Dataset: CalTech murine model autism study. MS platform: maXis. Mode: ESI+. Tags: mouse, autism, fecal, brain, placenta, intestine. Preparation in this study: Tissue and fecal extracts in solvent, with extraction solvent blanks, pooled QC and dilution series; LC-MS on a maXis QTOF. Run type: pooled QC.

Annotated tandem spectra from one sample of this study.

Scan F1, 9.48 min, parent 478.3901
81.0704 <2> [C6H9+] 85.0280 <11> [C4H5O2+] 91.0547 <1> [C7H7+] 95.0842 <3> 97.0995 <2> 109.1019 <2> [C8H13+] 123.1163 <1> [C9H15+] 136.0703 <1> 142.0195 <1> 144.1025 <3> [C7H14NO2+] 147.1222 <1> 150.1429 <1> 184.0707 <2> 193.1621 <1> 253.1566 <1> 279.0939 <1> 293.1815 <1> 315.9526 <1> 321.1989 <1> 341.3029 <1> 366.4091 <1> 368.7098 <1> 419.3097 <1> 420.3234 <1> 445.2661 <1> 466.3591 <1> 476.3763 <1> 478.3901 <100> [C29H52NO4+ (precursor)].
-> Ion formula C29H52NO4+; adduct and structure open.

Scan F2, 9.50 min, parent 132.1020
86.0972 <88> [C5H12N+] 87.0995 <4> 90.0545 <4> [C3H8NO2+] 97.0075 <4> 98.0071 <5> 109.9957 <6> 110.0305 <5> 132.1027 <100> [C6H14NO2+ (precursor)].
-> Ion C6H14NO2+, likely [M+H]+ of C6H13NO2; structure open.
Candidates for C6H13NO2 [M+H]+, with the chance of each: 5% 2-(propylamino)propanoic acid, CCCNC(C)C(=O)O; 5% Leucine, CC(C)CC(N)C(=O)O; 90% none of these

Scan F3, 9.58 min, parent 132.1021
86.0963 <56> [C5H12N+] 89.0049 <2> 90.0556 <3> [C3H8NO2+] 97.0086 <6> 109.0197 <3> 110.0310 <3> 111.0191 <3> 113.0132 <3> 115.9641 <1> 116.9700 <2> 119.0202 <4> 124.9667 <4> 132.1023 <100> [C6H14NO2+ (precursor)].
-> Ion C6H14NO2+, likely [M+H]+ of C6H13NO2; structure open.
Candidates for C6H13NO2 [M+H]+, with the chance of each: 32% Leucine, CC(C)CC(N)C(=O)O; 6% Isoleucine, CCC(C)C(N)C(=O)O; 62% none of these

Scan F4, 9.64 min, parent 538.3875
86.0951 <2> 104.1068 <30> [C5H14NO+] 105.1120 <3> 116.0680 <2> 125.0003 <7> [C2H6O4P+] 155.0100 <2> 159.0741 <1> 166.0631 <1> 184.0732 <79> [C5H15NO4P+] 185.0730 <7> 186.0799 <2> 240.0983 <1> 258.1054 <2> 264.2700 <2> 353.2986 <1> 355.3247 <2> 357.3229 <1> 365.2971 <2> 436.7765 <1> 494.2856 <1> 498.4908 <2> 520.3784 <4> [C27H55NO6P+] 520.4993 <1> 521.3843 <2> 535.2664 <3> 535.8954 <2> 536.4203 <5> 538.3867 <100> [C27H57NO7P+ (precursor)].
-> LPC 19:0, C27H56NO7P, [M+H]+; lysophosphatidylcholine by its class-specific fragments. Branching and the place of the chain on the backbone are not determined.

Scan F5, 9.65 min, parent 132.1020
78.9995 <8> 86.0690 <6> 86.0963 <86> [C5H12N+] 87.1054 <8> 92.8968 <3> 101.0093 <7> 104.1315 <3> 115.9655 <7> 120.0148 <5> 121.9687 <8> 126.9672 <5> 132.1013 <100> [C6H14NO2+ (precursor)].
-> Ion C6H14NO2+, likely [M+H]+ of C6H13NO2; structure open.
Candidates for C6H13NO2 [M+H]+, with the chance of each: 16% Isoleucine, CCC(C)C(N)C(=O)O; 5% Leucine, CC(C)CC(N)C(=O)O; 79% none of these

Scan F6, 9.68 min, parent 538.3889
104.1068 <21> [C5H14NO+] 124.9998 <3> [C2H6O4P+] 135.0030 <5> 140.0681 <3> 155.0122 <2> 166.0666 <3> 171.0430 <2> 178.0021 <2> 184.0738 <63> [C5H15NO4P+] 195.0026 <2> 213.0883 <2> 249.0494 <2> 258.1109 <4> [C8H21NO6P+] 282.2779 <3> 366.3142 <3> [C19H45NO3P+] 367.1938 <3> 418.1746 <2> 520.3393 <2> 520.3787 <6> [C27H55NO6P+] 520.5165 <5> 522.3152 <2> 535.2374 <2> 535.2780 <2> 535.3161 <2> 535.3935 <4> 536.3916 <3> 536.4184 <3> 538.3866 <100> [C27H57NO7P+ (precursor)].
-> Lipid: LPC 19:0 (C27H56NO7P, [M+H]+).

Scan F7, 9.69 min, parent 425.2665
85.0289 <100> [C4H5O2+] 85.0787 <3> 85.1042 <3> 97.1016 <4> 107.0879 <2> 124.9974 <2> 144.1020 <12> 175.1556 <2> 207.1053 <2> 221.2236 <2> 222.1177 <2> 232.0208 <2> 265.2476 <2> 267.2657 <7> 268.2683 <3> 285.2866 <2> 311.3261 <2> 329.1777 <2> 369.2076 <2> 369.2981 <26> 370.3033 <3> 388.3006 <2> 399.0474 <2> 422.7596 <12> 423.2599 <6> 423.3292 <3> 423.3975 <2> 425.2663 <74> [C25H38NaO4+ (precursor)].
-> Ion formula C25H38NaO4+; adduct and structure open. Another ion of the same compound would help confirm this.

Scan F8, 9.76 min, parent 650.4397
124.9999 <3> 184.0734 <100> [C5H15NO4P+] 185.0749 <5> 650.4380 <48> [C33H65NO9P+ (precursor)].
-> Ion formula C33H65NO9P+; adduct and structure open.

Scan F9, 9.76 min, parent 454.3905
85.0286 <22> [C4H5O2+] 86.0329 <1> 97.1013 <1> 111.0799 <1> 135.1172 <1> 144.1018 <3> [C7H14NO2+] 269.1747 <1> 275.2737 <1> 293.2871 <1> 311.2253 <1> 339.2529 <1> 395.3181 <3> 396.3205 <1> 454.3899 <100> [C27H52NO4+ (precursor)].
-> Fragments are those of a acylcarnitine. Mass fits CAR 20:1, C27H51NO4, as [M+H]+.

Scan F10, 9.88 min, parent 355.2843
79.0555 <4> 81.0693 <13> [C6H9+] 83.0833 <6> 91.0526 <4> 95.0862 <14> [C7H11+] 107.0849 <6> [C8H11+] 109.1012 <12> [C8H13+] 121.0998 <9> 123.1169 <19> [C9H15+] 135.1158 <4> 137.1315 <11> 149.1309 <10> 151.1489 <4> [C11H19+] 161.1365 <6> 163.1471 <13> 165.1623 <10> 175.1452 <8> 179.1782 <4> 189.1618 <4> 217.1933 <4> 245.2268 <53> [C18H29+] 246.2329 <10> 263.2371 <99> [C18H31O+] 264.2389 <13> 265.2527 <9> [C18H33O+] 337.2740 <29> [C21H37O3+] 338.2739 <7> 355.2820 <100> [C21H39O4+ (precursor)].
-> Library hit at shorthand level: MG 18:2 | C21H38O4 | [M+H]+.

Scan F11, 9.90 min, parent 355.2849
81.0676 <8> 93.0711 <3> 95.0848 <13> [C7H11+] 97.0999 <3> 107.0863 <4> [C8H11+] 109.1010 <13> [C8H13+] 111.1165 <3> [C8H15+] 121.1002 <4> 123.1187 <5> 133.1020 <7> [C10H13+] 135.1159 <9> 137.1327 <8> [C10H17+] 149.1285 <3> 151.1475 <6> [C11H19+] 161.1309 <5> 163.1483 <6> [C12H19+] 165.1649 <6> [C12H21+] 175.1482 <3> [C13H19+] 179.1805 <4> [C13H23+] 189.1629 <5> 245.2264 <38> [C18H29+] 246.2298 <9> 263.2377 <78> [C18H31O+] 264.2422 <11> 337.2228 <3> 337.2743 <29> [C21H37O3+] 338.2760 <3> 355.2828 <100> [C21H39O4+ (precursor)].
-> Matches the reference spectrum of MG 18:2: C21H38O4, ion [M+H]+.

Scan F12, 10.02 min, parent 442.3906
83.0871 <1> 85.0287 <19> [C4H5O2+] 85.0647 <1> [C5H9O+] 85.1040 <1> 89.0570 <1> 105.0704 <1> [C8H9+] 107.0857 <1> [C8H11+] 135.1172 <1> [C10H15+] 139.0914 <1> 144.1026 <3> [C7H14NO2+] 155.0088 <1> 164.0156 <1> 175.1482 <1> [C13H19+] 189.1678 <1> 253.9723 <1> 281.2848 <1> [C19H37O+] 322.2146 <1> 322.2588 <1> 381.2949 <1> 381.3433 <1> 383.3181 <7> 384.3129 <2> [C22H42NO4+] 409.7191 <1> 417.1913 <1> 423.3542 <2> 440.2990 <1> 440.3831 <1> 442.3901 <100> [C26H52NO4+ (precursor)].
-> Level 3: CAR 19:0 | C26H51NO4 | [M+H]+.

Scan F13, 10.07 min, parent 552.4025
86.0964 <1> 104.1069 <24> [C5H14NO+] 109.0985 <1> 125.0001 <7> [C2H6O4P+] 166.0661 <2> 184.0735 <70> [C5H15NO4P+] 185.0793 <4> 258.1089 <4> 369.3380 <1> 370.3330 <1> 461.8143 <1> 478.7997 <1> 496.2396 <1> 503.2411 <1> 534.3965 <6> 535.3976 <1> 543.8054 <1> 549.3009 <1> 550.3538 <1> 552.4016 <100> [C28H59NO7P+ (precursor)].
-> lysophosphatidylcholine; LPC 20:0; C28H58NO7P; [M+H]+.

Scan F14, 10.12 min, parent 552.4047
83.0852 <4> [C6H11+] 86.0965 <4> [C5H12N+] 100.8973 <4> 104.1064 <19> [C5H14NO+] 125.0027 <10> 166.0631 <5> [C5H13NO3P+] 167.0003 <4> 184.0738 <85> [C5H15NO4P+] 244.1338 <4> [C15H18NO2+] 244.1789 <6> 309.3311 <4> 337.2758 <4> 369.3479 <5> 371.1145 <4> 413.3330 <4> 453.9554 <4> 455.5157 <6> 481.7863 <4> 496.7943 <4> 497.1343 <4> 502.3547 <4> 503.2467 <4> 549.2929 <4> 549.3545 <10> 549.4785 <6> 549.8273 <5> 550.3028 <5> 552.4006 <100> [C28H59NO7P+ (precursor)].
-> Fragments are those of a lysophosphatidylcholine. Mass fits LPC 20:0, C28H58NO7P, as [M+H]+.

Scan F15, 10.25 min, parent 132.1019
79.9961 <4> 86.0964 <86> [C5H12N+] 97.0107 <7> 104.0552 <5> 106.0120 <6> 111.0230 <4> 115.0755 <2> 117.9595 <2> 121.9679 <6> 132.1026 <100> [C6H14NO2+ (precursor)].
-> Ion C6H14NO2+, likely [M+H]+ of C6H13NO2; structure open.
Candidates for C6H13NO2 [M+H]+, with the chance of each: 33% Leucine, CC(C)CC(N)C(=O)O; 6% Isoleucine, CCC(C)C(N)C(=O)O; 61% none of these

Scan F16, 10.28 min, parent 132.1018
86.0968 <100> [C5H12N+] 87.0964 <7> 88.0053 <3> 115.8966 <1> 116.9690 <3> 132.1026 <92> [C6H14NO2+ (precursor)].
-> Ion C6H14NO2+, likely [M+H]+ of C6H13NO2; structure open.
Candidates for C6H13NO2 [M+H]+, with the chance of each: 27% Leucine, CC(C)CC(N)C(=O)O; 73% none of these

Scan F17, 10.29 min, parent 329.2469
79.0538 <6> [C6H7+] 81.0700 <7> [C6H9+] 107.0860 <4> [C8H11+] 109.1014 <6> [C8H13+] 117.0696 <9> [C9H9+] 119.0849 <6> [C9H11+] 121.0994 <7> 131.0853 <8> [C10H11+] 133.1005 <11> [C10H13+] 135.1167 <9> [C10H15+] 147.1180 <6> [C11H15+] 159.1183 <5> 161.1319 <7> [C12H17+] 169.1006 <4> [C13H13+] 173.1333 <6> [C13H17+] 175.1496 <7> 185.1356 <5> 187.1496 <5> 201.1637 <6> [C15H21+] 207.1412 <7> 215.1830 <7> 229.1974 <5> 239.2374 <7> 259.1703 <6> [C17H23O2+] 293.2321 <4> 311.2363 <10> [C22H31O+] 313.2739 <5> 329.2474 <100> [C22H33O2+ (precursor)].
-> Ion formula C22H33O2+; adduct and structure open.

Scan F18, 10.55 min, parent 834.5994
86.0974 <1> 124.9998 <4> [C2H6O4P+] 166.0608 <1> 184.0738 <100> [C5H15NO4P+] 185.0761 <6> 186.0784 <1> 577.5245 <1> 578.5194 <1> 651.5367 <4> 652.5369 <2> 818.5901 <1> 830.5340 <1> 831.5541 <2> 832.5708 <4> 834.6021 <26> [C48H85NO8P+ (precursor)].
-> phosphatidylcholine; PC 40:6; C48H84NO8P; [M+H]+.

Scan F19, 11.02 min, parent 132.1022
86.0964 <90> [C5H12N+] 88.0051 <14> 90.0566 <4> 91.9468 <5> 97.0053 <6> 101.0099 <7> 112.0228 <6> 132.1021 <100> [C6H14NO2+ (precursor)].
-> Ion C6H14NO2+, likely [M+H]+ of C6H13NO2; structure open.
Candidates for C6H13NO2 [M+H]+, with the chance of each: 7% Leucine, CC(C)CC(N)C(=O)O; 6% Isoleucine, CCC(C)C(N)C(=O)O; 4% Norleucine, CCCCC(N)C(=O)O; 83% none of these

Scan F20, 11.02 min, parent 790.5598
86.0962 <2> 125.0006 <5> [C2H6O4P+] 184.0735 <100> [C5H15NO4P+] 185.0760 <5> 186.0767 <1> 605.5514 <2> 772.5553 <1> 786.6035 <4> 787.5480 <1> 787.6081 <6> 787.6688 <3> 788.5234 <2> 788.6172 <4> 788.6751 <2> 790.5577 <21> [C42H81NO10P+ (precursor)].
-> Ion C42H81NO10P+, likely [M+H]+ of C42H80NO10P; structure open.

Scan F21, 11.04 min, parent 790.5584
86.0965 <1> 124.9999 <4> 146.9805 <1> 184.0737 <100> [C5H15NO4P+] 185.0773 <6> 186.0762 <2> 605.5478 <1> 611.4627 <2> 772.5476 <1> 786.6009 <6> 787.6068 <8> 787.6707 <3> 788.5311 <2> 788.6123 <5> 788.6711 <2> 790.5612 <25> [C42H81NO10P+ (precursor)].
-> Ion C42H81NO10P+, likely [M+H]+ of C42H80NO10P; structure open.

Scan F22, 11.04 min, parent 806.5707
86.0963 <3> 125.0009 <4> [C2H6O4P+] 146.9816 <17> 184.0735 <100> [C5H15NO4P+] 185.0745 <5> 186.0795 <1> 264.2717 <1> 313.2727 <1> 599.5007 <1> 601.5128 <2> 603.5295 <2> 621.4769 <4> 622.4861 <2> 623.5048 <4> 625.5179 <8> 626.5231 <3> 629.4763 <11> 630.4747 <2> 745.4774 <4> 746.4872 <2> 747.4979 <4> 749.5098 <6> [C43H74O8P+] 750.5085 <3> 753.4686 <8> 802.5235 <1> 802.5337 <1> 804.5490 <18> 806.5703 <50> [C46H81NO8P+ (precursor)].
-> Ion C46H81NO8P+, likely [M+H]+ of C46H80NO8P; structure open.
